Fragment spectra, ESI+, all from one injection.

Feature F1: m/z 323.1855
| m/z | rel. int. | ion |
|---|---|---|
| 273.1486 | 100 | C17H21O3+ loss of CH6O2 |
| 255.1381 | 39 | C17H19O2+ loss of CH8O3 |
| 245.1537 | 26 | C16H21O2+ loss of C2H6O3 |
| 227.1433 | 24 | C16H19O+ loss of C2H8O4 |
| 229.1589 | 16 | C16H21O+ loss of C2H6O4 |
| 305.1745 | 16 | C18H25O4+ loss of H2O |
| 291.1588 | 15 | C17H23O4+ loss of CH4O |
| 199.1482 | 12 | C15H19+ loss of C3H8O5 |
| 209.1327 | 12 | C16H17+ loss of C2H10O5 |
| 215.1433 | 12 | C15H19O+ loss of C3H8O4 |
| 145.1013 | 11 | C11H13+ loss of C7H14O5 |
| 123.0805 | 9 | C8H11O+ |
| 105.0700 | 9 | C8H9+ |
| 161.0963 | 9 | C11H13O+ loss of C7H14O4 |
Assignment: The ion is C18H27O5+. Estimated probability 1.00. tR 8.3 min.

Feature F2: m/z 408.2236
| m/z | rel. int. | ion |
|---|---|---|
| 101.0599 | 100 | C5H9O2+ |
| 83.0494 | 77 | C5H7O+ |
| 87.0442 | 66 | C4H7O2+ |
| 155.0705 | 62 | C8H11O3+ |
| 119.0704 | 56 | C5H11O3+ |
| 205.1073 | 54 | C9H17O5+ |
| 173.0811 | 37 | C8H13O4+ |
| 169.0862 | 27 | C9H13O3+ |
| 187.0968 | 27 | C9H15O4+ |
| 291.1442 | 16 | C13H23O7+ loss of C5H11NO2 |
| 273.1328 | 8 | C13H21O6+ loss of C5H13NO3 |
| 259.1170 | 7 | C12H19O6+ loss of C6H15NO3 |
| 191.0914 | 7 | C8H15O5+ |
| 105.0549 | 5 | C4H9O3+ |
Assignment: C18H34NO9+; most likely C18H30O9 as [M+NH4]+. No structure assigned. Estimated probability 0.97. tR 8.3 min.

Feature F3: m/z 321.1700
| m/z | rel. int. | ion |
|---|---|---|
| 261.1488 | 100 | C16H21O3+ loss of C2H4O2 |
| 215.1434 | 97 | C15H19O+ loss of C3H6O4 |
| 243.1383 | 90 | C16H19O2+ loss of C2H6O3 |
| 321.1693 | 73 | precursor |
| 123.0443 | 64 | C7H7O2+ loss of C11H18O3 |
| 119.0857 | 60 | C9H11+ |
| 225.1281 | 50 | C16H17O+ loss of C2H8O4 |
| 197.1328 | 49 | C15H17+ loss of C3H8O5 |
| 289.1434 | 46 | C17H21O4+ loss of CH4O |
| 105.0699 | 46 | C8H9+ |
| 271.1332 | 44 | C17H19O3+ loss of CH6O2 |
| 145.1011 | 44 | C11H13+ loss of C7H12O5 |
| 159.1170 | 44 | C12H15+ loss of C6H10O5 |
| 109.0650 | 43 | C7H9O+ |
Assignment: The ion is C18H25O5+. Estimated probability 1.00. tR 8.3 min.

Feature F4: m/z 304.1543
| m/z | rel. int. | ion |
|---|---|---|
| 147.0441 | 100 | C9H7O2+ loss of C8H15NO2 |
| 287.1277 | 71 | C17H19O4+ loss of NH3 |
| 241.1225 | 50 | C16H17O2+ loss of CH5NO2 |
| 223.1120 | 48 | C16H15O+ loss of CH7NO3 |
| 269.1172 | 19 | C17H17O3+ loss of H2O + NH3 |
| 149.0598 | 10 | C9H9O2+ loss of C8H13NO2 |
| 173.0598 | 4 | C11H9O2+ loss of C6H13NO2 |
| 304.1542 | 3 | precursor |
| 251.1068 | 2 |  |
| 208.0884 | 2 |  |
Assignment: C17H22NO4+; most likely C17H18O4 as [M+NH4]+. No structure assigned. Estimated probability 0.96. tR 8.3 min.

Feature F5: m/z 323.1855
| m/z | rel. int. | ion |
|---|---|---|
| 273.1486 | 100 | C17H21O3+ loss of CH6O2 |
| 255.1383 | 69 | C17H19O2+ loss of CH8O3 |
| 245.1539 | 49 | C16H21O2+ loss of C2H6O3 |
| 227.1435 | 41 | C16H19O+ loss of C2H8O4 |
| 305.1748 | 30 | C18H25O4+ loss of H2O |
| 209.1331 | 25 | C16H17+ loss of C2H10O5 |
| 105.0700 | 23 | C8H9+ |
| 145.1014 | 23 | C11H13+ loss of C7H14O5 |
| 199.1485 | 23 | C15H19+ loss of C3H8O5 |
| 119.0856 | 22 | C9H11+ |
| 291.1586 | 22 | C17H23O4+ loss of CH4O |
| 185.1326 | 21 | C14H17+ loss of C4H10O5 |
| 323.1844 | 21 | precursor |
| 157.1017 | 20 | C12H13+ loss of C6H14O5 |
Assignment: C18H27O5+; most likely C18H26O5 as [M+H]+. No structure assigned. Estimated probability 0.89. tR 8.4 min.

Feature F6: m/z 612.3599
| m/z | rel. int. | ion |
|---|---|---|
| 99.0442 | 100 | C5H7O2+ |
| 89.0598 | 29 | C4H9O2+ |
| 133.0861 | 27 | C6H13O3+ |
| 357.1914 | 13 |  |
| 99.0805 | 7 | C6H11O+ |
| 87.0443 | 5 | C4H7O2+ |
| 391.2338 | 5 | C19H35O8+ |
| 81.0701 | 5 | C6H9+ |
| 177.1127 | 3 |  |
| 131.0706 | 3 |  |
| 143.1069 | 2 |  |
| 143.0706 | 2 |  |
| 239.1494 | 2 |  |
| 221.1380 | 2 |  |
Assignment: C28H54NO13+; most likely C28H50O13 as [M+NH4]+. No structure assigned. Likely class: Carboxylic acids and derivatives. Estimated probability 0.99. tR 8.4 min.

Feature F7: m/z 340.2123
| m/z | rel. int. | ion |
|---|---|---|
| 273.1486 | 100 | C17H21O3+ loss of CH9NO2 |
| 255.1382 | 41 | C17H19O2+ loss of CH11NO3 |
| 227.1434 | 33 | C16H19O+ loss of C2H11NO4 |
| 245.1537 | 28 | C16H21O2+ loss of C2H9NO3 |
| 305.1747 | 20 | C18H25O4+ loss of H2O + NH3 |
| 209.1328 | 17 | C16H17+ loss of C2H13NO5 |
| 199.1483 | 13 | C15H19+ loss of C3H11NO5 |
| 185.1327 | 12 | C14H17+ loss of C4H13NO5 |
| 211.1483 | 12 | C16H19+ loss of C2H11NO5 |
| 105.0700 | 11 | C8H9+ |
| 177.0911 | 11 | C11H13O2+ loss of C7H17NO3 |
| 291.1589 | 11 | C17H23O4+ loss of CH7NO |
| 169.1013 | 10 | C13H13+ loss of C5H17NO5 |
| 145.1014 | 10 | C11H13+ loss of C7H17NO5 |
Assignment: The ion is C18H30NO5+. Estimated probability 1.00. tR 8.4 min.

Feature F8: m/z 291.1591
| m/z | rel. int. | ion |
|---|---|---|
| 291.1592 | 100 | precursor |
| 131.0858 | 49 | C10H11+ loss of C7H12O4 |
| 145.1015 | 46 | C11H13+ loss of C6H10O4 |
| 255.1384 | 40 | C17H19O2+ loss of 2 H2O |
| 105.0701 | 35 | C8H9+ loss of C9H14O4 |
| 143.0858 | 33 | C11H11+ loss of C6H12O4 |
| 227.1437 | 31 | C16H19O+ loss of CH2O2 + H2O |
| 185.1328 | 30 | C14H17+ loss of C3H6O4 |
| 157.1015 | 30 | C12H13+ loss of C5H10O4 |
| 93.0701 | 27 | C7H9+ loss of C10H14O4 |
| 119.0858 | 26 | C9H11+ loss of C8H12O4 |
| 273.1489 | 24 | C17H21O3+ loss of H2O |
| 91.0544 | 23 | C7H7+ |
| 107.0857 | 22 | C8H11+ loss of C9H12O4 |
Assignment: The ion is C17H23O4+. Estimated probability 1.00. tR 8.5 min.

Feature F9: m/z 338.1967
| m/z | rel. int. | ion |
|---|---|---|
| 271.1331 | 100 | C17H19O3+ loss of CH9NO2 |
| 225.1277 | 94 | C16H17O+ loss of C2H11NO4 |
| 243.1382 | 89 | C16H19O2+ loss of C2H9NO3 |
| 321.1700 | 74 | C18H25O5+ loss of NH3 |
| 197.1327 | 70 | C15H17+ loss of C3H11NO5 |
| 183.1171 | 53 | C14H15+ loss of C4H13NO5 |
| 253.1226 | 51 | C17H17O2+ loss of CH11NO3 |
| 157.1015 | 49 | C12H13+ loss of C6H15NO5 |
| 303.1594 | 42 | C18H23O4+ loss of H2O + NH3 |
| 215.1435 | 37 | C15H19O+ loss of C3H9NO4 |
| 289.1435 | 36 | C17H21O4+ loss of CH7NO |
| 143.0857 | 32 | C11H11+ loss of C7H17NO5 |
| 107.0857 | 30 | C8H11+ |
| 199.1484 | 30 | C15H19+ loss of C3H9NO5 |
Assignment: C18H28NO5+; most likely C18H24O5 as [M+NH4]+. No structure assigned. Estimated probability 1.00. tR 8.7 min.

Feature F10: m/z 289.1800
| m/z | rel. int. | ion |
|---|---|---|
| 289.1809 | 100 | precursor |
| 151.0757 | 49 | C9H11O2+ loss of C9H14O |
| 271.1712 | 48 |  |
| 225.1282 | 45 | C16H17O+ loss of C2H8O2 |
| 93.0701 | 37 | C7H9+ loss of C11H16O3 |
| 197.1331 | 37 | C15H17+ loss of C3H8O3 |
| 106.0864 | 32 |  |
| 243.1381 | 31 | C16H19O2+ loss of C2H6O |
| 105.0702 | 27 | C8H9+ loss of C10H16O3 |
| 211.1481 | 23 | C16H19+ loss of C2H6O3 |
| 81.0702 | 22 | C6H9+ |
| 95.0857 | 20 | C7H11+ loss of C11H14O3 |
| 229.1591 | 20 | C16H21O+ loss of C2H4O2 |
| 215.1431 | 20 | C15H19O+ loss of C3H6O2 |
Assignment: The ion is C18H25O3+. Estimated probability 1.00. tR 8.7 min.

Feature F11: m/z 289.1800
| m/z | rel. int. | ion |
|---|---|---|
| 289.1804 | 100 | precursor |
| 271.1704 | 64 | C18H23O2+ loss of H2O |
| 197.1327 | 48 | C15H17+ loss of C3H8O3 |
| 225.1278 | 47 | C16H17O+ loss of C2H8O2 |
| 211.1485 | 43 | C16H19+ loss of C2H6O3 |
| 105.0701 | 39 | C8H9+ loss of C10H16O3 |
| 93.0702 | 38 | C7H9+ loss of C11H16O3 |
| 81.0702 | 30 | C6H9+ |
| 106.0864 | 30 |  |
| 229.1591 | 27 | C16H21O+ loss of C2H4O2 |
| 169.1017 | 24 | C13H13+ loss of C5H12O3 |
| 143.0856 | 24 | C11H11+ loss of C7H14O3 |
| 151.0757 | 23 | C9H11O2+ loss of C9H14O |
| 157.1016 | 23 | C12H13+ loss of C6H12O3 |
Assignment: The ion is C18H25O3+. Estimated probability 0.99. tR 8.8 min.

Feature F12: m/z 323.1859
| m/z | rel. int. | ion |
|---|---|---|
| 273.1487 | 100 | C17H21O3+ loss of CH6O2 |
| 227.1434 | 74 | C16H19O+ loss of C2H8O4 |
| 245.1541 | 50 | C16H21O2+ loss of C2H6O3 |
| 255.1384 | 46 | C17H19O2+ loss of CH8O3 |
| 185.1328 | 42 | C14H17+ loss of C4H10O5 |
| 199.1485 | 40 | C15H19+ loss of C3H8O5 |
| 145.1012 | 36 | C11H13+ loss of C7H14O5 |
| 157.1013 | 35 | C12H13+ loss of C6H14O5 |
| 107.0857 | 32 | C8H11+ |
| 209.1333 | 28 | C16H17+ loss of C2H10O5 |
| 119.0858 | 28 | C9H11+ |
| 105.0701 | 27 | C8H9+ |
| 323.1851 | 27 | precursor |
| 259.1695 | 25 | C17H23O2+ loss of CH2O2 + H2O |
Assignment: C18H27O5+; most likely C18H26O5 as [M+H]+. No structure assigned. Estimated probability 0.88. tR 8.8 min.

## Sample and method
Source given for the study: Coral reef
Study design: Exudates released by coral reef primary producers (two corals and three algal types) from Mo'orea were profiled by untargeted LC-MS/MS in incubation experiments. The design compares producer incubations with control seawater aquaria, in day and night incubations.
Setting: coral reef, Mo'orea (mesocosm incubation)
Material: seawater exudate (dissolved organic matter)
Study: IIN - Coral Reef Metabolites Moorea
Repository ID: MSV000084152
